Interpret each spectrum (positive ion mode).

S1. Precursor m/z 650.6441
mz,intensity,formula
264.269,999,C18H34N+
647.435,253,
265.274,147,
274.185,127,
631.624,122,
102.094,120,
282.280,120,C18H36NO+
455.219,113,
136.882,108,
630.621,108,
252.270,103,C17H34N+
261.180,101,
648.439,101,
650.647,100,C42H84NO3+ (precursor)
481.358,98,
109.099,95,
646.927,91,
368.386,89,C24H50NO+
247.233,88,
266.288,88,
254.290,86,
255.127,84,
283.284,81,
190.163,79,
423.303,78,
429.271,74,
545.363,73,
286.213,71,
292.295,69,
327.185,69,
587.437,69,
265.304,67,
590.423,67,
648.713,67,
601.385,66,
282.322,64,
Best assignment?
Cer 18:1;O2/24:0, C42H83NO3, [M+H]+; ceramide by its class-specific fragments. Retention time: 12.7 min.

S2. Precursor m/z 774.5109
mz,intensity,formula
774.507,999,
184.073,367,C5H15NO4P+
714.503,213,
772.501,189,
288.158,162,
334.164,159,
756.552,145,
718.474,129,
117.959,126,
332.165,124,C22H22NO2+
462.368,124,C25H53NO4P+
712.468,124,C42H67NO6P+ (loss of C2H6O2)
520.352,115,
387.275,114,
662.401,114,
123.118,105,C9H15+
413.261,103,
335.173,101,
714.563,101,
87.041,100,
81.073,98,
97.065,98,C6H9O+
204.094,98,
334.205,98,
337.275,98,C21H37O3+
640.401,98,C34H59NO8P+
757.537,96,
329.198,94,
352.171,94,C25H22NO+
378.202,94,C17H33NO6P+
408.239,94,
169.129,93,
248.187,93,C12H26NO4+
603.358,91,
233.182,89,
244.185,89,
Annotation?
phosphatidylcholine; PC 36:8; C44H72NO8P; [M+H]+. Retention time: 10.2 min.

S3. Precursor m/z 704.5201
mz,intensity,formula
184.073,999,C5H15NO4P+
563.498,244,
564.506,241,
563.613,80,
95.088,75,
562.484,70,C35H64NO4+
124.013,69,
149.141,69,
565.515,67,
366.268,66,
561.490,64,C36H65O4+
272.256,63,
281.054,63,
475.288,62,
701.497,60,
282.282,60,
249.243,59,
268.268,59,
273.149,59,
681.510,59,
701.420,57,
349.263,56,
409.805,56,
421.358,56,
522.478,56,
186.079,55,
227.202,55,C14H27O2+
395.743,55,
700.972,55,
605.547,54,
233.179,53,
210.109,52,
339.290,52,C21H39O3+
86.094,51,
603.528,51,
575.506,50,C37H67O4+
What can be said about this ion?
Best ion formula, uncertain: C38H75NO8P+. Retention time: 10.2 min.

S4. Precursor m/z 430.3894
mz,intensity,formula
311.294,999,C20H39O2+
312.298,261,
312.387,121,
97.101,117,C7H13+
143.146,108,
313.300,107,
324.333,103,
134.103,100,
230.192,100,C16H24N+
124.108,94,
297.116,92,
371.157,91,
287.229,85,
95.088,84,
324.956,80,
150.133,76,
204.921,76,
310.276,75,
310.318,75,
140.959,73,
286.250,71,
107.080,69,
345.218,69,
416.119,62,
327.311,60,
334.234,57,
396.301,46,
297.291,41,
What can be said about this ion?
Ion formula C25H52NO4+; adduct and structure open. Retention time: 8.0 min.

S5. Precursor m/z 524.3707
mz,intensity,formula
184.074,999,C5H15NO4P+
125.002,198,
185.077,133,
227.204,132,
341.304,131,C21H41O3+
342.307,98,
281.207,71,
269.152,70,
186.014,69,
355.154,68,
155.012,67,
229.952,67,
86.098,64,C5H12N+
139.073,63,
164.927,63,
167.832,63,
347.171,63,
283.261,62,C18H35O2+
297.244,62,C18H33O3+
224.094,61,C11H14NO4+
240.161,60,C13H22NO3+
463.220,59,
381.267,55,
300.801,54,
88.038,53,C3H6NO2+
142.944,52,
173.014,52,
267.069,52,
322.224,51,
115.033,50,
354.300,50,C21H40NO3+
448.207,50,
350.196,49,
510.313,49,
223.131,47,
222.884,43,
What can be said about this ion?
Ion formula C26H55NO7P+; adduct and structure open. Retention time: 7.3 min.

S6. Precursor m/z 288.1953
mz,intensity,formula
175.063,999,
288.195,873,C18H26NO2+ (precursor)
186.056,464,
147.069,212,
188.068,210,
286.179,204,
146.061,201,C9H8NO+
202.082,136,
196.969,87,
175.012,86,
159.067,83,
148.075,82,
176.069,82,
201.069,82,
162.050,80,
186.989,80,
120.043,75,C7H6NO+
189.081,75,
212.870,75,
245.143,72,
198.973,67,
272.200,64,
286.219,64,
165.121,63,
190.081,63,
220.997,63,
131.064,61,
128.046,60,
179.980,60,
187.056,60,
161.046,59,
160.054,57,
230.081,56,
256.730,56,
103.978,53,
201.106,53,
Best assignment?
Ion formula C18H26NO2+; adduct and structure open. Retention time: 9.8 min.

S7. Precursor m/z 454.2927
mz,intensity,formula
313.272,999,C19H37O3+
282.280,339,C18H36NO+
239.238,248,C16H31O+
314.277,234,
283.279,224,
95.085,188,C7H11+
109.104,130,
84.079,121,
228.982,115,
155.011,113,C3H8O5P+
83.083,110,
173.027,106,
77.989,94,
435.214,94,
138.137,92,
85.950,91,
198.048,91,
157.123,89,C9H17O2+
408.226,89,
359.151,87,
195.099,84,
313.344,84,
257.256,80,
216.067,75,
166.986,72,
296.298,72,
86.102,70,
98.987,70,
175.078,68,
437.074,68,
329.148,65,
339.118,65,
314.214,63,
313.802,62,
409.247,60,
174.022,58,
What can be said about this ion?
[M+H]+ of LPE 16:0, C21H44NO7P (rule-based lipid annotation). Branching and the place of the chain on the backbone are not determined. Retention time: 6.7 min.

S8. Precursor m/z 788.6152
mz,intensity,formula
184.073,999,C5H15NO4P+
606.548,111,C38H72NO4+
185.075,94,
605.547,84,
356.935,80,
164.019,78,
436.143,78,
350.304,77,C22H40NO2+
448.421,77,
784.576,75,
87.043,73,C4H7O2+
507.236,72,
461.321,68,
546.599,68,C38H76N+
175.096,66,C8H15O4+
656.798,66,
700.867,66,
124.997,65,
233.273,62,
349.099,61,
399.175,61,
506.247,60,
556.955,58,
469.181,57,
649.497,57,
365.158,56,
452.720,56,
342.358,54,
665.436,53,
725.536,52,
634.509,51,
505.232,49,
434.811,48,
690.653,48,
697.215,48,
607.547,47,
Identity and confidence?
Fragments are those of a phosphatidylcholine. Mass fits PC 36:1, C44H86NO8P, as [M+H]+. Only the total of carbons and double bonds is known. Retention time: 8.0 min.

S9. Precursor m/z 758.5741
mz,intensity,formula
184.074,999,
80.065,122,
384.331,118,
129.103,116,
252.174,113,
610.835,107,
227.091,104,C11H15O5+
447.243,100,
264.092,98,
504.361,98,
258.220,96,
247.079,95,
272.174,95,
618.622,95,C41H80NO2+
412.328,91,
296.192,86,
662.639,86,
711.941,86,
714.967,84,
454.269,82,
201.125,80,
697.419,80,
576.494,78,
124.996,76,
214.067,76,
298.097,76,
639.089,76,
449.191,75,
466.180,75,
96.013,73,
432.199,71,
488.660,71,
719.098,71,
358.236,69,
456.144,69,
335.114,67,
What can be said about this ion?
Fragments are those of a phosphatidylcholine. Mass fits PC 34:2, C42H80NO8P, as [M+H]+. Retention time: 6.8 min.

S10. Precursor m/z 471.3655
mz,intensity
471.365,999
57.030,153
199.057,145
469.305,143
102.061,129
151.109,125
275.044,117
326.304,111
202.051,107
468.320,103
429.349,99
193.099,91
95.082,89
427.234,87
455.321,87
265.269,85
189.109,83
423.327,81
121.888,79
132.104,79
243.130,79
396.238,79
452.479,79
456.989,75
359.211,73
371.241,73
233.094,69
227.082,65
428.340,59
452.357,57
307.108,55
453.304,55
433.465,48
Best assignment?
No confident match or formula. Retention time: 8.9 min.

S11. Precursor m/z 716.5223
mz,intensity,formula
575.503,999,C37H67O4+
576.504,877,
237.222,559,C16H29O+
577.517,532,C37H69O4+
121.102,350,C9H13+
578.517,313,C36H68NO4+
311.258,279,C19H35O3+
120.967,253,C2H2O4P+
164.006,221,
713.499,210,
573.476,204,
550.492,186,C31H69NO4P+
149.131,184,C11H17+
95.085,171,C7H11+
417.243,167,C21H38O6P+
431.216,163,C21H36O7P+
137.135,152,
163.148,152,C12H19+
99.083,144,
109.105,141,
575.916,141,
261.174,139,
575.687,139,
591.015,139,
125.131,137,C9H17+
133.088,133,
577.417,131,
712.514,129,
159.037,126,
420.253,122,C20H39NO6P+
85.103,120,
135.117,120,C10H15+
436.948,120,
646.535,120,
111.115,118,
603.526,118,
What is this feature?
PE 34:2, C39H74NO8P, [M+H]+; phosphatidylethanolamine by its class-specific fragments. Retention time: 11.4 min.

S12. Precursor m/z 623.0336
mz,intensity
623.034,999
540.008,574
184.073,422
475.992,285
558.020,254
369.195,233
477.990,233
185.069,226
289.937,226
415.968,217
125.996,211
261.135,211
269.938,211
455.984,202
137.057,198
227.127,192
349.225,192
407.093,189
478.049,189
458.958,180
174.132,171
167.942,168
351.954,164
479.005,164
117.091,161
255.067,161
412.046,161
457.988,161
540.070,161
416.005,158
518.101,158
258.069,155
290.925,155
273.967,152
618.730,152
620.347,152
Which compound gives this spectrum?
Unassigned. Retention time: 8.4 min.

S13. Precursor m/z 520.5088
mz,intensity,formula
264.269,999,C18H34N+
282.279,430,C18H36NO+
265.273,414,
252.269,381,C17H34N+
517.336,254,
282.308,201,
296.189,198,
518.330,188,
82.066,180,C5H8N+
518.444,180,
124.084,170,
455.309,158,
115.967,147,
287.132,145,
323.157,142,
259.020,137,
107.089,135,
459.548,135,
268.306,132,
165.165,130,C12H21+
403.326,130,
126.038,127,
270.318,127,
332.192,127,
189.014,125,
263.153,109,
381.314,109,
343.161,107,
518.935,107,
476.361,104,
518.301,104,
256.284,102,
268.957,99,
518.564,99,
298.338,97,
447.290,97,
Which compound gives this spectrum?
Cer 18:1;O2/16:0, C34H67NO3, [M+H-H2O]+; ceramide by its class-specific fragments. Double-bond positions are not determined. Retention time: 12.5 min.

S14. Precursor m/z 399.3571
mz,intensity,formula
296.294,999,C19H38NO+
297.300,297,
95.088,152,
81.071,91,
184.067,76,
115.962,70,
202.105,66,
124.119,63,
380.320,63,
313.210,62,
126.145,59,
327.232,57,
125.127,54,
260.146,54,
299.297,54,
302.195,52,
81.999,51,
357.142,51,
199.143,50,C10H19N2O2+
98.110,49,
322.342,48,
165.057,47,
284.198,47,
298.317,47,
164.924,44,
205.038,44,
295.190,43,
164.955,40,
379.313,40,
287.890,38,
391.213,37,
310.171,36,
299.809,31,
Identity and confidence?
Likely formula C23H46N2O3 ([M+H]+, ion C23H47N2O3+). Retention time: 6.7 min.
Candidates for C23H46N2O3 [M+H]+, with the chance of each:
pendecamaine, CCCCCCCCCCCCCCCC(=O)NCCC[N+](C)(C)CC(=O)[O-]: 0.49
other: 0.51

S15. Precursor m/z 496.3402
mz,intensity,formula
184.073,999,C5H15NO4P+
475.201,120,
127.890,102,
289.149,97,
367.155,96,
493.342,81,
443.183,79,
186.228,76,
307.056,76,
86.103,74,
185.076,72,
387.142,71,
327.998,70,
310.760,67,
447.222,65,
80.948,64,
256.151,64,
164.141,63,
237.053,63,
88.105,61,
337.192,60,
478.342,60,
188.932,59,
229.003,57,
437.198,56,
303.160,55,
328.121,55,
410.261,55,
124.997,53,
145.004,53,C5H6O3P+
240.845,53,
371.169,53,
474.197,53,
463.022,52,
138.127,50,C9H16N+
184.934,50,
Best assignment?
Ion formula C24H51NO7P+; adduct and structure open. Retention time: 6.6 min.

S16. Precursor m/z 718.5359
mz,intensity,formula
577.517,999,C37H69O4+
184.072,362,C5H15NO4P+
578.519,359,
575.508,303,C37H67O4+
579.523,210,
576.504,182,
265.251,148,C18H33O+
97.102,99,C7H13+
109.104,98,
339.287,86,C21H39O3+
185.073,85,
239.236,81,C16H31O+
718.538,74,C39H77NO8P+ (precursor)
313.269,72,
588.473,72,C33H67NO5P+
580.556,70,
139.151,68,
179.185,68,
306.008,64,
141.159,59,
125.096,58,C8H13O+
83.085,57,C6H11+
113.095,56,C7H13O+
379.270,55,
522.930,55,
122.101,53,
155.007,53,
205.197,52,C15H25+
247.245,52,
123.115,51,
165.163,50,C12H21+
229.201,49,
331.253,49,
341.310,49,
496.875,49,
107.875,48,
What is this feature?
Ion formula C39H77NO8P+; adduct and structure open. Retention time: 8.6 min.

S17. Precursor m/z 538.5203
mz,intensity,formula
264.270,999,C18H34N+
282.281,281,C18H36NO+
265.271,223,
252.269,124,C17H34N+
283.283,80,
284.297,72,C18H38NO+
107.089,47,
256.267,46,
141.969,31,
299.313,30,
149.146,29,
137.141,27,
253.269,26,
363.774,26,
219.132,25,
264.330,25,
121.100,24,
397.371,24,
96.081,24,
97.099,24,
300.312,23,
325.817,23,
95.082,23,
166.173,23,
250.252,23,
90.981,22,
517.315,22,
173.213,21,
198.224,21,
264.073,21,
497.276,21,
50.940,21,
266.275,21,
266.836,21,
310.310,21,
285.132,20,
What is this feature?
ceramide; Cer 18:1;O2/16:0; C34H67NO3; [M+H]+. Retention time: 12.5 min.

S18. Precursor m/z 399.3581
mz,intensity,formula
296.295,999,C19H38NO+
297.300,203,
239.241,130,
240.244,56,
128.066,53,
83.074,47,
96.089,47,
279.118,47,
170.069,45,
176.882,45,
288.342,43,
177.096,41,
298.294,40,
153.048,39,
137.131,39,
380.316,38,
175.852,37,
197.908,37,
242.852,36,
294.204,36,
100.129,36,
296.344,36,
379.323,35,
109.099,33,
139.112,33,
193.196,30,
184.070,30,
196.939,30,
368.394,30,
357.150,29,
302.303,28,
125.911,27,
206.921,27,
264.286,27,
299.097,27,
96.044,26,
Best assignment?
Likely formula C23H46N2O3 ([M+H]+, ion C23H47N2O3+). Class: Carboxylic acids and derivatives. Retention time: 6.7 min.
Candidates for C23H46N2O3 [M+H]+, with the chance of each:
pendecamaine, CCCCCCCCCCCCCCCC(=O)NCCC[N+](C)(C)CC(=O)[O-]: 0.49
other: 0.51

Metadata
Study organism: Homo sapiens
Acquired on: maXis
Preparation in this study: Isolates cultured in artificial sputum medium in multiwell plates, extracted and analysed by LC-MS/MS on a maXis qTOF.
Material: culture
Medium: artificial sputum medium
Study: CF Strains ASM Media
Repository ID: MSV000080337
